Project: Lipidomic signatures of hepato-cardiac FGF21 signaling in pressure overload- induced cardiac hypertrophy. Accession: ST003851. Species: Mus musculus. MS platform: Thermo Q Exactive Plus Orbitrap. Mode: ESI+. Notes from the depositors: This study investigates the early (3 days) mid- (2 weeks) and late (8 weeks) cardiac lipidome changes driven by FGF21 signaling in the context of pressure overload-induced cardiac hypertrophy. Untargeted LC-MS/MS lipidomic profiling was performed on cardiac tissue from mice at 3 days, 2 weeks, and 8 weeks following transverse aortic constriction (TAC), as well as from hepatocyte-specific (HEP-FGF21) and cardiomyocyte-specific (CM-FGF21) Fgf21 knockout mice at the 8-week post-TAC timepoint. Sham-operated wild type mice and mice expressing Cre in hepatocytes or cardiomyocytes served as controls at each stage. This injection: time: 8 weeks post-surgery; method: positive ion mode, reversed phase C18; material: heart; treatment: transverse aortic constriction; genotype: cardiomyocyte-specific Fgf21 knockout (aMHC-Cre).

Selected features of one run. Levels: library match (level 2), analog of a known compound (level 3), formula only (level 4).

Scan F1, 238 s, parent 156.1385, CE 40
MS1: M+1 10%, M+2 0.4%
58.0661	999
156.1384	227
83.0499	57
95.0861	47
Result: The ion is C9H18NO+. Likely class: Piperidines. (p = 1.00).
Peak assignments: 156.1384 = C9H18NO+ (precursor); 95.0861 = C7H11+ (C2H7NO lost); 83.0499 = C5H7O+ (C4H11N lost); 58.0661 = C3H8N+ (C6H10O lost)

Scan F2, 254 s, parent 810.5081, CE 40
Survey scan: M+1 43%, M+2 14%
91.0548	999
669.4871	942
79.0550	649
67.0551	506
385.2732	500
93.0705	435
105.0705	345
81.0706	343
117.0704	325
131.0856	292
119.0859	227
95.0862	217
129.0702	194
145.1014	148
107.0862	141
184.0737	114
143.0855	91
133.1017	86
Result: The ion is C47H73NO8P+. Likely class: Glycerophospholipids. (p = 0.97).
Peak assignments: 385.2732 = C18H42O6P+; 184.0737 = C5H15NO4P+; 145.1014 = C11H13+; 143.0855 = C11H11+; 133.1017 = C10H13+; 131.0856 = C10H11+; 129.0702 = C10H9+; 119.0859 = C9H11+; 117.0704 = C9H9+; 107.0862 = C8H11+; 105.0705 = C8H9+; 95.0862 = C7H11+; 93.0705 = C7H9+; 91.0548 = C7H7+; 81.0706 = C6H9+; 79.0550 = C6H7+; 67.0551 = C5H7+

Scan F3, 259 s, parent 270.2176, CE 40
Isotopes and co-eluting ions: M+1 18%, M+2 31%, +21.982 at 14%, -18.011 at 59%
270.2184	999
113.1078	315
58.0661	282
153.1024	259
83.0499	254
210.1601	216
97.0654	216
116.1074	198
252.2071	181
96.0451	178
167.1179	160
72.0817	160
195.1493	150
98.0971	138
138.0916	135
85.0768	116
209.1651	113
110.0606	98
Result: C14H28N3O2+ fits the precursor and fragments; [M+H]+ of C14H27N3O2. Structure not assigned.
Peak assignments: 270.2184 = C14H28N3O2+ (precursor); 252.2071 = C14H26N3O+ (H2O lost); 209.1651 = C12H21N2O+ (C2H7NO lost); 195.1493 = C11H19N2O+ (C3H9NO lost); 167.1179 = C9H15N2O+; 153.1024 = C8H13N2O+; 138.0916 = C8H12NO+; 116.1074 = C6H14NO+; 113.1078 = C6H13N2+; 110.0606 = C6H8NO+; 98.0971 = C6H12N+; 97.0654 = C6H9O+; 96.0451 = C5H6NO+; 85.0768 = C4H9N2+; 83.0499 = C5H7O+; 72.0817 = C4H10N+; 58.0661 = C3H8N+

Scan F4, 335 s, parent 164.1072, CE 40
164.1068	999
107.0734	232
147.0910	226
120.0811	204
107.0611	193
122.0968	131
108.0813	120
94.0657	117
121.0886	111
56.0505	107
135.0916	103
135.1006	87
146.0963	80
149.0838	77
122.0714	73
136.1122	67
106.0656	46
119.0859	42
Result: The ion is C10H14NO+. (p = 0.92).
Peak assignments: 164.1068 = C10H14NO+ (precursor); 149.0838 = C9H11NO+•; 146.0963 = C10H12N+ (H2O lost); 136.1122 = C9H14N+ (CO lost); 121.0886 = C8H11N+•; 119.0859 = C9H11+ (CH3NO lost); 108.0813 = C7H10N+ (C3H4O lost); 107.0734 = C7H9N+•; 106.0656 = C7H8N+ (C3H6O lost); 94.0657 = C6H8N+ (C4H6O lost); 56.0505 = C3H6N+

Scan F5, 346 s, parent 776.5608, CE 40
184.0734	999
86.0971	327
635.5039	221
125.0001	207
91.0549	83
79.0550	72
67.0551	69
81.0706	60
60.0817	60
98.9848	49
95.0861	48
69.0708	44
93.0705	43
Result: Tentative composition C45H79NO7P+.
Peak assignments: 184.0734 = C5H15NO4P+; 125.0001 = C2H6O4P+; 98.9848 = H4O4P+; 95.0861 = C7H11+; 93.0705 = C7H9+; 91.0549 = C7H7+; 86.0971 = C5H12N+; 81.0706 = C6H9+; 79.0550 = C6H7+; 69.0708 = C5H9+; 67.0551 = C5H7+; 60.0817 = C3H10N+

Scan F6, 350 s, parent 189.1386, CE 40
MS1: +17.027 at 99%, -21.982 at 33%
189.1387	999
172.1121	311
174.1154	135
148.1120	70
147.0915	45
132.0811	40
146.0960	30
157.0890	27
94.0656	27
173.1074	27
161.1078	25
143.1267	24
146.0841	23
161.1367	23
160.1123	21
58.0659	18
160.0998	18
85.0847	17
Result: The ion is C12H17N2+. (p = 0.93).
Peak assignments: 189.1387 = C12H17N2+ (precursor); 174.1154 = C11H14N2+•; 173.1074 = C11H13N2+ (CH4 lost); 172.1121 = C12H14N+ (NH3 lost); 161.1078 = C10H13N2+ (C2H4 lost); 160.1123 = C11H14N+ (CH3N lost); 148.1120 = C10H14N+ (C2H3N lost); 147.0915 = C9H11N2+ (C3H6 lost); 132.0811 = C9H10N+ (C3H7N lost); 94.0656 = C6H8N+ (C6H9N lost); 58.0659 = C3H8N+

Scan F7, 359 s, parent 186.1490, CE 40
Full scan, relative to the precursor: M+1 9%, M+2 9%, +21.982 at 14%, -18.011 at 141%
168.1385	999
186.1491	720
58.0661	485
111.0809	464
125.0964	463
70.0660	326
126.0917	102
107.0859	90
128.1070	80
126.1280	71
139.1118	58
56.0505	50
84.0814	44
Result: The ion is C10H20NO2+. (p = 0.99).
Peak assignments: 186.1491 = C10H20NO2+ (precursor); 168.1385 = C10H18NO+ (H2O lost); 139.1118 = C9H15O+ (CH5NO lost); 128.1070 = C7H14NO+ (C3H6O lost); 126.1280 = C8H16N+ (C2H4O2 lost); 126.0917 = C7H12NO+ (C3H8O lost); 125.0964 = C8H13O+ (C2H7NO lost); 111.0809 = C7H11O+ (C3H9NO lost); 107.0859 = C8H11+ (C2H9NO2 lost); 84.0814 = C5H10N+; 70.0660 = C4H8N+; 58.0661 = C3H8N+; 56.0505 = C3H6N+

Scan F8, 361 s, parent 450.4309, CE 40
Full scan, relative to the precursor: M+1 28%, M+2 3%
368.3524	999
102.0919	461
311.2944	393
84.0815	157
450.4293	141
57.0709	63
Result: The ion is C29H56NO2+. (p = 0.97).
Peak assignments: 450.4293 = C29H56NO2+ (precursor); 368.3524 = C23H46NO2+ (C6H10 lost); 102.0919 = C5H12NO+; 84.0815 = C5H10N+; 57.0709 = C4H9+

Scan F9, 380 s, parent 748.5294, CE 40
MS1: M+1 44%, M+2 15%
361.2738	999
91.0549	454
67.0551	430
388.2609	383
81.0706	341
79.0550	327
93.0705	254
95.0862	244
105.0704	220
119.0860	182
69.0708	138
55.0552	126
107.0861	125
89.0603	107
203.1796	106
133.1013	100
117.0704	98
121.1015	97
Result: The ion is C43H75NO7P+. Likely class: Glycerophospholipids. (p = 0.99).
Peak assignments: 388.2609 = C24H36O4+•; 361.2738 = C23H37O3+; 203.1796 = C15H23+; 133.1013 = C10H13+; 121.1015 = C9H13+; 119.0860 = C9H11+; 117.0704 = C9H9+; 107.0861 = C8H11+; 105.0704 = C8H9+; 95.0862 = C7H11+; 93.0705 = C7H9+; 91.0549 = C7H7+; 81.0706 = C6H9+; 79.0550 = C6H7+; 69.0708 = C5H9+; 67.0551 = C5H7+; 55.0552 = C4H7+

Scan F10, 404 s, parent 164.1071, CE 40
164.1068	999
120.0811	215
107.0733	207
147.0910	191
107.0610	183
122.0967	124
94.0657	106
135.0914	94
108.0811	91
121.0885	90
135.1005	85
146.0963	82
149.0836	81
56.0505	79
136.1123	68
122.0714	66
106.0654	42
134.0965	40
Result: The ion is C10H14NO+. (p = 0.92).
Peak assignments: 164.1068 = C10H14NO+ (precursor); 149.0836 = C9H11NO+•; 146.0963 = C10H12N+ (H2O lost); 136.1123 = C9H14N+ (CO lost); 121.0885 = C8H11N+•; 108.0811 = C7H10N+ (C3H4O lost); 107.0733 = C7H9N+•; 106.0654 = C7H8N+ (C3H6O lost); 94.0657 = C6H8N+ (C4H6O lost); 56.0505 = C3H6N+

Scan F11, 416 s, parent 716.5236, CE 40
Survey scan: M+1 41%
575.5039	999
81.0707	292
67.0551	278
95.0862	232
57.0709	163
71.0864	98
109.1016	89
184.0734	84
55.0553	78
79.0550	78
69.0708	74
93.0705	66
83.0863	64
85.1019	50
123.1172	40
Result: The ion is C39H75NO8P+. Likely class: Glycerophospholipids. (p = 1.00).
Peak assignments: 575.5039 = C37H67O4+; 184.0734 = C5H15NO4P+; 123.1172 = C9H15+; 109.1016 = C8H13+; 95.0862 = C7H11+; 93.0705 = C7H9+; 85.1019 = C6H13+; 83.0863 = C6H11+; 81.0707 = C6H9+; 79.0550 = C6H7+; 71.0864 = C5H11+; 69.0708 = C5H9+; 67.0551 = C5H7+; 57.0709 = C4H9+; 55.0553 = C4H7+

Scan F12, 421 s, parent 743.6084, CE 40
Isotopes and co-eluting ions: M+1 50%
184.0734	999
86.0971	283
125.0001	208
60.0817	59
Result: Lipid: SM 37:2;O2 (C42H83N2O6P, [M+H]+).
Peak assignments: 184.0734 = C5H15NO4P+; 125.0001 = C2H6O4P+; 86.0971 = C5H12N+; 60.0817 = C3H10N+

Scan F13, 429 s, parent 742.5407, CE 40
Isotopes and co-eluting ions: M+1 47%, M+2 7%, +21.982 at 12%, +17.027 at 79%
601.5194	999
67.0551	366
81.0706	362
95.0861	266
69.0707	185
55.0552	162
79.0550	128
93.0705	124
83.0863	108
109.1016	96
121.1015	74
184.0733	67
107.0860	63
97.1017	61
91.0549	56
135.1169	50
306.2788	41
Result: The ion is C41H77NO8P+. Likely class: Glycerophospholipids. (p = 1.00).
Peak assignments: 601.5194 = C39H69O4+; 184.0733 = C5H15NO4P+; 135.1169 = C10H15+; 121.1015 = C9H13+; 109.1016 = C8H13+; 107.0860 = C8H11+; 97.1017 = C7H13+; 95.0861 = C7H11+; 93.0705 = C7H9+; 91.0549 = C7H7+; 83.0863 = C6H11+; 81.0706 = C6H9+; 79.0550 = C6H7+; 69.0707 = C5H9+; 67.0551 = C5H7+; 55.0552 = C4H7+

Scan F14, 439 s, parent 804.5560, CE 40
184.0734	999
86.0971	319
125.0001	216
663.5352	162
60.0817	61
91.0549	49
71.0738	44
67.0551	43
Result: The ion is C46H79NO8P+. Likely class: Glycerophospholipids. (p = 1.00).
Peak assignments: 184.0734 = C5H15NO4P+; 125.0001 = C2H6O4P+; 91.0549 = C7H7+; 86.0971 = C5H12N+; 67.0551 = C5H7+; 60.0817 = C3H10N+

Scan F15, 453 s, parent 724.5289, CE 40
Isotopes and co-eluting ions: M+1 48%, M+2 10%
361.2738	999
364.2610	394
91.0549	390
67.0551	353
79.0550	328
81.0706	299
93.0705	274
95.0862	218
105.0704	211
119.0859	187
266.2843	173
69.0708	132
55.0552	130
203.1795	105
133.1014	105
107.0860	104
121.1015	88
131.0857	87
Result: The ion is C41H75NO7P+. Likely class: Glycerophospholipids. (p = 1.00).
Peak assignments: 364.2610 = C22H36O4+•; 361.2738 = C23H37O3+; 266.2843 = C18H36N+; 203.1795 = C15H23+; 133.1014 = C10H13+; 131.0857 = C10H11+; 121.1015 = C9H13+; 119.0859 = C9H11+; 107.0860 = C8H11+; 105.0704 = C8H9+; 95.0862 = C7H11+; 93.0705 = C7H9+; 91.0549 = C7H7+; 81.0706 = C6H9+; 79.0550 = C6H7+; 69.0708 = C5H9+; 67.0551 = C5H7+; 55.0552 = C4H7+

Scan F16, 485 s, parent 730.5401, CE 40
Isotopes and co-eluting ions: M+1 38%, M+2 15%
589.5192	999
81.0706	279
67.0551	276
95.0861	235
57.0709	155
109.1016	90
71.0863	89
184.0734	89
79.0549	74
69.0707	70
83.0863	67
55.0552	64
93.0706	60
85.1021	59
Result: The ion is C40H77NO8P+. Likely class: Glycerophospholipids. (p = 1.00).
Peak assignments: 589.5192 = C38H69O4+; 184.0734 = C5H15NO4P+; 109.1016 = C8H13+; 95.0861 = C7H11+; 93.0706 = C7H9+; 85.1021 = C6H13+; 83.0863 = C6H11+; 81.0706 = C6H9+; 79.0549 = C6H7+; 71.0863 = C5H11+; 69.0707 = C5H9+; 67.0551 = C5H7+; 57.0709 = C4H9+; 55.0552 = C4H7+

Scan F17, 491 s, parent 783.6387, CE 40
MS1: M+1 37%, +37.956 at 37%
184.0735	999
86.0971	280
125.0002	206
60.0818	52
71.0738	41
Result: Level 3: SM 40:3;O2 | C45H87N2O6P | [M+H]+.
Peak assignments: 184.0735 = C5H15NO4P+; 125.0002 = C2H6O4P+; 86.0971 = C5H12N+; 60.0818 = C3H10N+

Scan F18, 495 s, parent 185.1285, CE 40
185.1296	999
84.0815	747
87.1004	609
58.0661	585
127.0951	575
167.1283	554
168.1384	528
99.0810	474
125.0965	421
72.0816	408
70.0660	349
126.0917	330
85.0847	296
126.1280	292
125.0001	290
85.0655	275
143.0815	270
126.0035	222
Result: The ion is C9H17N2O2+. Another ion of the same compound would help confirm this. (p = 0.91).
Peak assignments: 185.1296 = C9H17N2O2+ (precursor); 143.0815 = C6H11N2O2+ (C3H6 lost); 126.1280 = C8H16N+ (CHNO2 lost); 126.0917 = C7H12NO+ (C2H5NO lost); 125.0965 = C8H13O+ (CH4N2O lost); 99.0810 = C6H11O+ (C3H6N2O lost); 85.0655 = C5H9O+; 84.0815 = C5H10N+; 72.0816 = C4H10N+; 70.0660 = C4H8N+; 58.0661 = C3H8N+

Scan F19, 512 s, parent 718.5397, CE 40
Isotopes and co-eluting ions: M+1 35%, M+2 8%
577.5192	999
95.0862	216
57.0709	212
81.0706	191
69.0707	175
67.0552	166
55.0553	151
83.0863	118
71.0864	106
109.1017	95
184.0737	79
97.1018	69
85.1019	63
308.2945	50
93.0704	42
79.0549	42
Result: The ion is C39H77NO8P+. Likely class: Glycerophospholipids. (p = 1.00).
Peak assignments: 577.5192 = C37H69O4+; 184.0737 = C5H15NO4P+; 109.1017 = C8H13+; 97.1018 = C7H13+; 95.0862 = C7H11+; 93.0704 = C7H9+; 85.1019 = C6H13+; 83.0863 = C6H11+; 81.0706 = C6H9+; 79.0549 = C6H7+; 71.0864 = C5H11+; 69.0707 = C5H9+; 67.0552 = C5H7+; 57.0709 = C4H9+; 55.0553 = C4H7+

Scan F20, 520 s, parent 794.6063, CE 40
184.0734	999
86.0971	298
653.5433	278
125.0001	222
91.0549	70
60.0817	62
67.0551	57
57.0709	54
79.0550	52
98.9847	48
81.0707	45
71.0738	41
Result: [M+H]+ of PC O-38:5, C46H84NO7P. (p = 0.95).
Peak assignments: 184.0734 = C5H15NO4P+; 125.0001 = C2H6O4P+; 98.9847 = H4O4P+; 91.0549 = C7H7+; 86.0971 = C5H12N+; 81.0707 = C6H9+; 79.0550 = C6H7+; 67.0551 = C5H7+; 60.0817 = C3H10N+; 57.0709 = C4H9+

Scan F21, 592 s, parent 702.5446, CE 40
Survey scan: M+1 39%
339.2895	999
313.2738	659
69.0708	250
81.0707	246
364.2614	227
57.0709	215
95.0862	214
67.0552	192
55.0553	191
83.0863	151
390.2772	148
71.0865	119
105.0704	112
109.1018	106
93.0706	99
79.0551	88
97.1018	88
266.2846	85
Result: The ion is C39H77NO7P+. Likely class: Glycerophospholipids. (p = 1.00).
Peak assignments: 390.2772 = C20H41NO4P+; 364.2614 = C18H39NO4P+; 339.2895 = C21H39O3+; 313.2738 = C19H37O3+; 266.2846 = C18H36N+; 109.1018 = C8H13+; 105.0704 = C8H9+; 97.1018 = C7H13+; 95.0862 = C7H11+; 93.0706 = C7H9+; 83.0863 = C6H11+; 81.0707 = C6H9+; 79.0551 = C6H7+; 71.0865 = C5H11+; 69.0708 = C5H9+; 67.0552 = C5H7+; 57.0709 = C4H9+; 55.0553 = C4H7+

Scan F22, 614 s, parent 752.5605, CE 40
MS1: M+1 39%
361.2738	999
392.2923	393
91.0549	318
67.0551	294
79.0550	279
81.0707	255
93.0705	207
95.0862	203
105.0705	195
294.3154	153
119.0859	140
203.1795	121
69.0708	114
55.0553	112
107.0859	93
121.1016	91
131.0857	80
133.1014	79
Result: [M+H]+ of C43H78NO7P. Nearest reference: PE O-38:5; the fit is partial. Compound class: ether phosphatidylethanolamine.
Peak assignments: 392.2923 = C24H40O4+•; 361.2738 = C23H37O3+; 203.1795 = C15H23+; 133.1014 = C10H13+; 131.0857 = C10H11+; 121.1016 = C9H13+; 119.0859 = C9H11+; 107.0859 = C8H11+; 105.0705 = C8H9+; 95.0862 = C7H11+; 93.0705 = C7H9+; 91.0549 = C7H7+

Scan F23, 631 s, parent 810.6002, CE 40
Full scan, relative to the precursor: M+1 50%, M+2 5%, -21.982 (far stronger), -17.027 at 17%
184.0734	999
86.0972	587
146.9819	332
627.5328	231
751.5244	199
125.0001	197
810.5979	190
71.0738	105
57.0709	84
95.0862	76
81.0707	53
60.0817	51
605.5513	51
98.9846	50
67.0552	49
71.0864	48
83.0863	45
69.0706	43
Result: The ion is C44H86NNaO8P+. Likely class: Glycerophospholipids. Another ion of the same compound would help confirm this. (p = 0.98).
Peak assignments: 810.5979 = C44H86NNaO8P+ (precursor); 146.9819 = C2H5NaO4P+; 95.0862 = C7H11+; 86.0972 = C5H12N+; 83.0863 = C6H11+; 81.0707 = C6H9+; 71.0864 = C5H11+; 69.0706 = C5H9+; 67.0552 = C5H7+; 60.0817 = C3H10N+; 57.0709 = C4H9+

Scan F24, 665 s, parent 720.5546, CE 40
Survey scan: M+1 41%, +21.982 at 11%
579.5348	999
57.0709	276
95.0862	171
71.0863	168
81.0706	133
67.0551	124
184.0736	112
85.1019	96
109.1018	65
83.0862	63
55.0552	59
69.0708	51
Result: The ion is C39H79NO8P+. Likely class: Glycerophospholipids. (p = 1.00).
Peak assignments: 579.5348 = C37H71O4+; 184.0736 = C5H15NO4P+; 109.1018 = C8H13+; 95.0862 = C7H11+; 85.1019 = C6H13+; 83.0862 = C6H11+; 81.0706 = C6H9+; 71.0863 = C5H11+; 69.0708 = C5H9+; 67.0551 = C5H7+; 57.0709 = C4H9+; 55.0552 = C4H7+

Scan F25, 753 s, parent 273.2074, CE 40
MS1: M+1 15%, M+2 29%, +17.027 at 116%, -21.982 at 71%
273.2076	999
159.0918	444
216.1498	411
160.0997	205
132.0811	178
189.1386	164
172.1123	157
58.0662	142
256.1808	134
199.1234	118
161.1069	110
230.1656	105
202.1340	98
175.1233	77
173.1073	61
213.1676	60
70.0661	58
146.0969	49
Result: Level 4: C16H24N4 | [M+H]+.
Peak assignments: 273.2076 = C16H25N4+ (precursor); 230.1656 = C14H20N3+ (C2H5N lost); 216.1498 = C13H18N3+ (C3H7N lost); 202.1340 = C12H16N3+ (C4H9N lost); 199.1234 = C13H15N2+ (C3H10N2 lost); 189.1386 = C12H17N2+ (C4H8N2 lost); 175.1233 = C11H15N2+ (C5H10N2 lost); 173.1073 = C11H13N2+; 172.1123 = C12H14N+; 160.0997 = C10H12N2+•; 159.0918 = C10H11N2+; 146.0969 = C10H12N+; 132.0811 = C9H10N+; 70.0661 = C4H8N+; 58.0662 = C3H8N+

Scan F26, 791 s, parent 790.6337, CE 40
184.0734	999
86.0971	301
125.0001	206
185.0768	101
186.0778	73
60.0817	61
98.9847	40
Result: The ion is C44H89NO8P+. Likely class: Glycerophospholipids. (p = 1.00).
Peak assignments: 184.0734 = C5H15NO4P+; 125.0001 = C2H6O4P+; 98.9847 = H4O4P+; 86.0971 = C5H12N+; 60.0817 = C3H10N+

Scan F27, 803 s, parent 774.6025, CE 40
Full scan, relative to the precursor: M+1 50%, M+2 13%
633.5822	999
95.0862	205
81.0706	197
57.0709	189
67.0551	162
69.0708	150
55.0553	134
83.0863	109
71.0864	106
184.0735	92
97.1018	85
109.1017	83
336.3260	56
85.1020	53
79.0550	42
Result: The ion is C43H85NO8P+. Likely class: Glycerophospholipids. (p = 1.00).
Peak assignments: 633.5822 = C41H77O4+; 184.0735 = C5H15NO4P+; 109.1017 = C8H13+; 97.1018 = C7H13+; 95.0862 = C7H11+; 85.1020 = C6H13+; 83.0863 = C6H11+; 81.0706 = C6H9+; 79.0550 = C6H7+; 71.0864 = C5H11+; 69.0708 = C5H9+; 67.0551 = C5H7+; 57.0709 = C4H9+; 55.0553 = C4H7+

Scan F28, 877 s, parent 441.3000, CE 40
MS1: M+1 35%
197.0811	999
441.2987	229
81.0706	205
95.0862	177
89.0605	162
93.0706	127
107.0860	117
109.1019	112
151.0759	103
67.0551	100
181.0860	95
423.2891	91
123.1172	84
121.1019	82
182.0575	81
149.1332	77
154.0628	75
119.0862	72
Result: Tentative composition C28H41O4+. (p = 0.89).
Peak assignments: 441.2987 = C28H41O4+ (precursor); 197.0811 = C10H13O4+; 181.0860 = C10H13O3+; 151.0759 = C9H11O2+; 149.1332 = C11H17+; 123.1172 = C9H15+; 121.1019 = C9H13+; 119.0862 = C9H11+; 109.1019 = C8H13+; 107.0860 = C8H11+; 95.0862 = C7H11+; 93.0706 = C7H9+; 81.0706 = C6H9+; 67.0551 = C5H7+

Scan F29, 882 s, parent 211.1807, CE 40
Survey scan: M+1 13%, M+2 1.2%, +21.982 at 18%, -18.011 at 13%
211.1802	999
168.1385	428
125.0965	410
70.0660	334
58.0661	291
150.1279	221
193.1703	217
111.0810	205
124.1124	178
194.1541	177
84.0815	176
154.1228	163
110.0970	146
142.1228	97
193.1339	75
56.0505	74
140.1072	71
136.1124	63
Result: Likely formula C12H22N2O ([M+H]+, ion C12H23N2O+). (p = 0.75).
Peak assignments: 211.1802 = C12H23N2O+ (precursor); 194.1541 = C12H20NO+ (NH3 lost); 193.1703 = C12H21N2+ (H2O lost); 168.1385 = C10H18NO+ (C2H5N lost); 154.1228 = C9H16NO+ (C3H7N lost); 150.1279 = C10H16N+ (C2H7NO lost); 142.1228 = C8H16NO+ (C4H7N lost); 140.1072 = C8H14NO+ (C4H9N lost); 136.1124 = C9H14N+ (C3H9NO lost); 125.0965 = C8H13O+ (C4H10N2 lost); 124.1124 = C8H14N+ (C4H9NO lost); 111.0810 = C7H11O+; 110.0970 = C7H12N+; 84.0815 = C5H10N+; 70.0660 = C4H8N+; 58.0661 = C3H8N+; 56.0505 = C3H6N+
